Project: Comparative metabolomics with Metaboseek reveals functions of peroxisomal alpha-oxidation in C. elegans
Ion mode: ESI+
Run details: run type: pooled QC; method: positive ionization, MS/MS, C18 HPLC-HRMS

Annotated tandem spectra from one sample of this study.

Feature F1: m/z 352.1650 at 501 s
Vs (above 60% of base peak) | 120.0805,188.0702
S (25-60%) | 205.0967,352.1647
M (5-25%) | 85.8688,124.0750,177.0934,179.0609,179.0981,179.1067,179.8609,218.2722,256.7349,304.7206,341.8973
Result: [M+H]+ of C20H21N3O3: H-phe-trp-oh, NC(Cc1ccccc1)C(=O)NC(Cc1c[nH]c2ccccc12)C(=O)O, or an isomer much like it. Class: Carboxylic acids and derivatives.
Possible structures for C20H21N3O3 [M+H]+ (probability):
H-phe-trp-oh, NC(Cc1ccccc1)C(=O)NC(Cc1c[nH]c2ccccc12)C(=O)O 95%
something else 5%
Fragment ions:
120.0805: C8H10N+
124.0750: C7H10NO+
179.0609: C12H7N2+ (loss of C8H15NO3)
179.1067: C11H15O2+ (loss of C9H7N3O)
188.0702: C11H10NO2+ (loss of C9H12N2O)
205.0967: C11H13N2O2+ (loss of C9H9NO)
352.1647: C20H22N3O3+ (precursor)

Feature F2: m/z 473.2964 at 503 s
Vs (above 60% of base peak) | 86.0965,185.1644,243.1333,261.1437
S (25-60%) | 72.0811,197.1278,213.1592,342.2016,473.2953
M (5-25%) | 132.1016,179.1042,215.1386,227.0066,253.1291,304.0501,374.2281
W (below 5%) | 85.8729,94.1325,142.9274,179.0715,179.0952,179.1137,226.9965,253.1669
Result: Likely formula C22H40N4O7 ([M+H]+, ion C22H41N4O7+).
Fragment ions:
72.0811: C4H10N+
86.0965: C5H12N+
132.1016: C6H14NO2+
179.1137: C5H15N4O3+
185.1644: C10H21N2O+
197.1278: C10H17N2O2+
213.1592: C11H21N2O2+
215.1386: C10H19N2O3+
243.1333: C11H19N2O4+
253.1291: C11H17N4O3+
261.1437: C11H21N2O5+
342.2016: C16H28N3O5+ (loss of C6H13NO2)
374.2281: C17H32N3O6+ (loss of C5H9NO)
473.2953: C22H41N4O7+ (precursor)

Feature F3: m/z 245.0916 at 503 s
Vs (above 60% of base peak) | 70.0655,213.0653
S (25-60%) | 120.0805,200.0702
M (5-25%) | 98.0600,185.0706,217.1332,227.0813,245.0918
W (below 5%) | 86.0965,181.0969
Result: Ion formula probably C13H13N2O3+.
Fragment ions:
70.0655: C4H8N+ (loss of C9H5NO3)
98.0600: C5H8NO+ (loss of C8H5NO2)
120.0805: C8H10N+ (loss of C5H3NO3)
185.0706: C11H9N2O+ (loss of C2H4O2)
200.0702: C12H10NO2+ (loss of CH3NO)
213.0653: C12H9N2O2+ (loss of CH4O)
227.0813: C13H11N2O2+ (loss of H2O)
245.0918: C13H13N2O3+ (precursor)

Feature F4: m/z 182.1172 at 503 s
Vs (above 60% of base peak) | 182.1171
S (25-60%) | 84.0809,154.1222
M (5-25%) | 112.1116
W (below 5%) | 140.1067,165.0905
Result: Ion formula C10H16NO2+; adduct and structure open.
Fragment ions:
84.0809: C5H10N+ (loss of C5H6O2)
112.1116: C7H14N+ (loss of C3H2O2)
140.1067: C8H14NO+ (loss of C2H2O)
154.1222: C9H16NO+ (loss of CO)
165.0905: C10H13O2+ (loss of NH3)
182.1171: C10H16NO2+ (precursor)

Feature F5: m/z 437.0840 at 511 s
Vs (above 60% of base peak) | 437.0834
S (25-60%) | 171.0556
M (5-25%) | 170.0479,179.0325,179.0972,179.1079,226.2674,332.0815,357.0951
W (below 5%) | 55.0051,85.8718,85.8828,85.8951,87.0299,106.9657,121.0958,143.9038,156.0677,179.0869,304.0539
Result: No annotation.

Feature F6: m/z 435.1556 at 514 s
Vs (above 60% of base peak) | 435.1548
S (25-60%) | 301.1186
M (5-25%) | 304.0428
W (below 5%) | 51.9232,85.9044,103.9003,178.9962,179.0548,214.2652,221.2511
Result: Unassigned.

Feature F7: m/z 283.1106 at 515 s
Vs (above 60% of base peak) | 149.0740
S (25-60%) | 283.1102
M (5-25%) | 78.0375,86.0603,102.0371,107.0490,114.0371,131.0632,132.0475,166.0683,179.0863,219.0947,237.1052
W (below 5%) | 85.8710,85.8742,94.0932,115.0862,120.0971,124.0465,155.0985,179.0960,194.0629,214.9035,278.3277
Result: Likely formula C13H18N2O3S ([M+H]+, ion C13H19N2O3S+).
Fragment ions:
78.0375: C2H8NS+
86.0603: C4H8NO+ (loss of C9H11NO2S)
102.0371: C4H8NS+ (loss of C9H11NO3)
107.0490: C7H7O+ (loss of C6H12N2O2S)
114.0371: C5H8NS+ (loss of C8H11NO3)
115.0862: C5H11N2O+ (loss of C8H8O2S)
131.0632: C5H11N2S+ (loss of C8H8O3)
132.0475: C5H10NOS+ (loss of C8H9NO2)
149.0740: C5H13N2OS+ (loss of C8H6O2)
166.0683: C9H12NS+ (loss of C4H7NO3)
194.0629: C10H12NOS+ (loss of C3H7NO2)
219.0947: C12H15N2S+ (loss of CH2O2 + H2O)
237.1052: C12H17N2OS+ (loss of CH2O2)
283.1102: C13H19N2O3S+ (precursor)

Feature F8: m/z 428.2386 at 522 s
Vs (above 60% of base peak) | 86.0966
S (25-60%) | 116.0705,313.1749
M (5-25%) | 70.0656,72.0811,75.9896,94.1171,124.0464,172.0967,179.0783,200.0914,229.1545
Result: Likely formula C20H33N3O7 ([M+H]+, ion C20H34N3O7+).
Possible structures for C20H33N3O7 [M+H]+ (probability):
CCC(C)C(NC(=O)C(NC(=O)CCC(=O)O)C(C)C)C(=O)N1CCCC1C(=O)O (in silico) 13%
CC(C)CC(NC(=O)C(NC(=O)CCC(=O)O)C(C)C)C(=O)N1CCCC1C(=O)O (in silico) 10%
something else 77%
Fragment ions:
70.0656: C4H8N+
72.0811: C4H10N+
86.0966: C5H12N+
116.0705: C5H10NO2+
172.0967: C8H14NO3+
200.0914: C9H14NO4+
229.1545: C11H21N2O3+ (loss of C9H13NO4)
313.1749: C15H25N2O5+ (loss of C5H9NO2)

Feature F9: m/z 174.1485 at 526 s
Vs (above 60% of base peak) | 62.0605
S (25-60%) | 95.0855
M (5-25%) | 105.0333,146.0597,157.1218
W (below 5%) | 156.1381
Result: Likely formula C9H19NO2 ([M+H]+, ion C9H20NO2+). Class: Organonitrogen compounds.
Possible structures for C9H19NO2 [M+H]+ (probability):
N-(2-hydroxyethyl)heptanamide, CCCCCCC(=O)NCCO 44%
N-(2-hydroxyethyl)-5-methylhexanamide, CC(C)CCCC(=O)NCCO 9%
1-(2-hydroxyethylamino)hept-1-en-2-ol, CCCCCC(O)=CNCCO 4%
something else 43%
Fragment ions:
62.0605: C2H8NO+ (loss of C7H12O)
95.0855: C7H11+ (loss of C2H9NO2)
156.1381: C9H18NO+ (loss of H2O)
157.1218: C9H17O2+ (loss of NH3)

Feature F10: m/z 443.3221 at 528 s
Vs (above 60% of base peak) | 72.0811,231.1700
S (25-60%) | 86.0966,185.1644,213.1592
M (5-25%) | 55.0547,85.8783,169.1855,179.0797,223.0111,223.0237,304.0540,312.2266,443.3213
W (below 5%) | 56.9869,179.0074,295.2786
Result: Likely formula C22H42N4O5 ([M+H]+, ion C22H43N4O5+).
Possible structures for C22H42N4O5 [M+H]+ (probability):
CC(C)CC(NC(=O)C(NC(=O)C(CC(C)C)NC(=O)C(N)C(C)C)C(C)C)C(=O)O 11%
something else 89%
Fragment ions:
55.0547: C4H7+
72.0811: C4H10N+
86.0966: C5H12N+
185.1644: C10H21N2O+
213.1592: C11H21N2O2+
231.1700: C11H23N2O3+
312.2266: C16H30N3O3+ (loss of C6H13NO2)
443.3213: C22H43N4O5+ (precursor)

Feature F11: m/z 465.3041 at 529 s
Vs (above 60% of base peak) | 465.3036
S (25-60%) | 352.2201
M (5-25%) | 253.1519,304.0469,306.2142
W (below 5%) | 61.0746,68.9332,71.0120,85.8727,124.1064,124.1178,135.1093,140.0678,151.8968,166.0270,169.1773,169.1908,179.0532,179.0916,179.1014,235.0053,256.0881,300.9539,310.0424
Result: Likely formula C22H42N4O5 ([M+Na]+, ion C22H42N4NaO5+). Another ion of the same compound would help confirm this.
Fragment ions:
71.0120: C3H3O2+
140.0678: C5H11NNaO2+
179.0532: C5H8N4NaO2+
179.1014: C6H15N2O4+
253.1519: C11H22N2NaO3+
306.2142: C15H29N3NaO2+ (loss of C7H13NO3)
352.2201: C16H31N3NaO4+ (loss of C6H11NO)
465.3036: C22H42N4NaO5+ (precursor)

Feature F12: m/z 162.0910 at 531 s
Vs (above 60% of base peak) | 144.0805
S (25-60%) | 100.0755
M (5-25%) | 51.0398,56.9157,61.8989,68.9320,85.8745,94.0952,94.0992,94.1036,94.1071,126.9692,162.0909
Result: Likely formula C10H11NO ([M+H]+, ion C10H12NO+).
Possible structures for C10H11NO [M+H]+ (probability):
Indole-3-ethanol, OCCc1c[nH]c2ccccc12 29%
2-methyl-7,8-dihydroquinolin-8-ol, Cc1ccc2c(n1)C(O)CC=C2 3%
something else 68%
Fragment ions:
144.0805: C10H10N+ (loss of H2O)
162.0909: C10H12NO+ (precursor)

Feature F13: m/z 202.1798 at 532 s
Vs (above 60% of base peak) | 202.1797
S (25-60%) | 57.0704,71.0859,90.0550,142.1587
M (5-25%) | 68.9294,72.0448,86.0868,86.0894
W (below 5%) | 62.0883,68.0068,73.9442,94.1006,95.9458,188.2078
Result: Likely formula C11H23NO2 ([M+H]+, ion C11H24NO2+). Class: Carboxylic acids and derivatives.
Fragment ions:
57.0704: C4H9+ (loss of C7H15NO2)
71.0859: C5H11+ (loss of C6H13NO2)
72.0448: C3H6NO+ (loss of C8H18O)
90.0550: C3H8NO2+ (loss of C8H16)
142.1587: C9H20N+ (loss of C2H4O2)
202.1797: C11H24NO2+ (precursor)

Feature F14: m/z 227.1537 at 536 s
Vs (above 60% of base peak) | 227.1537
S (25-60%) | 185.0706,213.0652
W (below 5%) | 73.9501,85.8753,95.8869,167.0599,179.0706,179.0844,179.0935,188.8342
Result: Not annotated.

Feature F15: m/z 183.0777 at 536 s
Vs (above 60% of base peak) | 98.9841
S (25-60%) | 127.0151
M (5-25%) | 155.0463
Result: Best structure, with high confidence: Triethyl phosphate, CCOP(=O)(OCC)OCC (C6H15O4P, [M+H]+).
Possible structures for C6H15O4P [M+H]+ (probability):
Triethyl phosphate, CCOP(=O)(OCC)OCC 98%
something else 2%
Fragment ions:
98.9841: H4O4P+ (loss of C6H12)
127.0151: C2H8O4P+ (loss of C4H8)
155.0463: C4H12O4P+ (loss of C2H4)

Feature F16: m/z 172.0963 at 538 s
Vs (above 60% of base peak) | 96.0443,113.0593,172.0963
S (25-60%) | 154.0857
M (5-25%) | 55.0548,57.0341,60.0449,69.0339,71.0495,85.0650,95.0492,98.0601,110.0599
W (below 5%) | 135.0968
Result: Ion formula C8H14NO3+; adduct and structure open.
Fragment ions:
55.0548: C4H7+ (loss of C4H7NO3)
57.0341: C3H5O+ (loss of C5H9NO2)
60.0449: C2H6NO+ (loss of C6H8O2)
69.0339: C4H5O+ (loss of C4H9NO2)
71.0495: C4H7O+ (loss of C4H7NO2)
85.0650: C5H9O+ (loss of C3H5NO2)
95.0492: C6H7O+ (loss of C2H7NO2)
96.0443: C5H6NO+ (loss of C3H8O2)
98.0601: C5H8NO+ (loss of C3H6O2)
110.0599: C6H8NO+ (loss of C2H6O2)
113.0593: C6H9O2+ (loss of C2H5NO)
154.0857: C8H12NO2+ (loss of H2O)
172.0963: C8H14NO3+ (precursor)

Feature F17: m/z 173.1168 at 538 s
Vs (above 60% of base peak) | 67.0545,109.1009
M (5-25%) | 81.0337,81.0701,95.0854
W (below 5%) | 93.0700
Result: Likely formula C9H16O3 ([M+H]+, ion C9H17O3+).
Possible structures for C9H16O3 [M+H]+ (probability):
FA 9:1+1O, O=CCCCCCCCC(=O)O 14%
something else 86%
Fragment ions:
67.0545: C5H7+ (loss of C4H10O3)
81.0337: C5H5O+ (loss of C4H12O2)
81.0701: C6H9+ (loss of C3H8O3)
93.0700: C7H9+ (loss of C2H8O3)
95.0854: C7H11+ (loss of C2H6O3)
109.1009: C8H13+ (loss of CH2O2 + H2O)

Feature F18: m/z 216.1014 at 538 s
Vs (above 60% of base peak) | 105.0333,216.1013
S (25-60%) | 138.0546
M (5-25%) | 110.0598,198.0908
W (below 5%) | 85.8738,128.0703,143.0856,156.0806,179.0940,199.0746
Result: Likely formula C13H13NO2 ([M+H]+, ion C13H14NO2+).
Possible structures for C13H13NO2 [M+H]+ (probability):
5-phenacyl-2,3-dihydro-1H-pyridin-6-one, O=C1NCCC=C1CC(=O)c1ccccc1 50%
3-benzoyl-1-ethenylpyrrolidin-2-one, C=CN1CCC(C(=O)c2ccccc2)C1=O 6%
something else 44%
Fragment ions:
105.0333: C7H5O+ (loss of C6H9NO)
110.0598: C6H8NO+ (loss of C7H6O)
128.0703: C6H10NO2+ (loss of C7H4)
138.0546: C7H8NO2+ (loss of C6H6)
143.0856: C11H11+ (loss of C2H3NO2)
156.0806: C11H10N+ (loss of C2H4O2)
198.0908: C13H12NO+ (loss of H2O)
199.0746: C13H11O2+ (loss of NH3)
216.1013: C13H14NO2+ (precursor)

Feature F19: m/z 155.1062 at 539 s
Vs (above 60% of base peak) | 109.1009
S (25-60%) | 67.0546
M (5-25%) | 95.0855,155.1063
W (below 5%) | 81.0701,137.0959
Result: Likely formula C9H14O2 ([M+H]+, ion C9H15O2+).
Fragment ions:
67.0546: C5H7+ (loss of C4H8O2)
81.0701: C6H9+ (loss of C3H6O2)
95.0855: C7H11+ (loss of C2H4O2)
109.1009: C8H13+ (loss of CH2O2)
137.0959: C9H13O+ (loss of H2O)
155.1063: C9H15O2+ (precursor)

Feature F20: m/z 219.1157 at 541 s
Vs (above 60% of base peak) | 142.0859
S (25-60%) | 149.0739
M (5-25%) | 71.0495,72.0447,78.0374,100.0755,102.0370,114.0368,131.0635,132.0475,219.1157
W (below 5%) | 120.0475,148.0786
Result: Ion formula C9H19N2O2S+; adduct and structure open.
Fragment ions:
71.0495: C4H7O+ (loss of C5H12N2OS)
72.0447: C3H6NO+ (loss of C6H13NOS)
78.0374: C2H8NS+ (loss of C7H11NO2)
100.0755: C5H10NO+ (loss of C4H9NOS)
102.0370: C4H8NS+ (loss of C5H11NO2)
114.0368: C5H8NS+ (loss of C4H11NO2)
120.0475: C4H10NOS+ (loss of C5H9NO)
131.0635: C5H11N2S+ (loss of C4H8O2)
132.0475: C5H10NOS+ (loss of C4H9NO)
142.0859: C7H12NO2+ (loss of C2H7NS)
148.0786: C6H14NOS+ (loss of C3H5NO)
149.0739: C5H13N2OS+ (loss of C4H6O)
219.1157: C9H19N2O2S+ (precursor)

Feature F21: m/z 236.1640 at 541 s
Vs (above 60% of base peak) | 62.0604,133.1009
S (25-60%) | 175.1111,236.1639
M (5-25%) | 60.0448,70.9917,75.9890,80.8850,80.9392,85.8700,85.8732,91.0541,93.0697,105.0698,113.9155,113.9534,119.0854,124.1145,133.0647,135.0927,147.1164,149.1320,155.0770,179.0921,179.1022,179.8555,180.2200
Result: Ion formula C14H22NO2+; adduct and structure open.
Possible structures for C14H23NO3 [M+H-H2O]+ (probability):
CCC=CCC1C(=O)CCC1CC(=O)NCCO (in silico) 13%
something else 87%
Fragment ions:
60.0448: C2H6NO+ (loss of C12H16O)
62.0604: C2H8NO+ (loss of C12H14O)
91.0541: C7H7+ (loss of C7H15NO2)
93.0697: C7H9+ (loss of C7H13NO2)
105.0698: C8H9+ (loss of C6H13NO2)
119.0854: C9H11+ (loss of C5H11NO2)
133.0647: C9H9O+ (loss of C5H13NO)
133.1009: C10H13+ (loss of C4H9NO2)
147.1164: C11H15+ (loss of C3H7NO2)
149.1320: C11H17+ (loss of C3H5NO2)
175.1111: C12H15O+ (loss of C2H7NO)
236.1639: C14H22NO2+ (precursor)

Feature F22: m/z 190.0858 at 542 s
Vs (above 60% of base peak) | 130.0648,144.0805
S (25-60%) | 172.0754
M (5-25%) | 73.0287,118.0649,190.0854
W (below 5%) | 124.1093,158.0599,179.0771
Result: Likely formula C11H11NO2 ([M+H]+, ion C11H12NO2+). Class: Indoles and derivatives.
Possible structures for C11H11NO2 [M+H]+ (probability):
2-hydroxy-3-(1H-indol-3-yl)propanal, O=CC(O)Cc1c[nH]c2ccccc12 13%
2-hydroxy-3-(1H-indol-2-yl)propanal, O=CC(O)Cc1cc2ccccc2[nH]1 5%
something else 82%
Fragment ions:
73.0287: C3H5O2+ (loss of C8H7N)
118.0649: C8H8N+ (loss of C3H4O2)
130.0648: C9H8N+ (loss of C2H4O2)
144.0805: C10H10N+ (loss of CH2O2)
158.0599: C10H8NO+ (loss of CH4O)
172.0754: C11H10NO+ (loss of H2O)
190.0854: C11H12NO2+ (precursor)
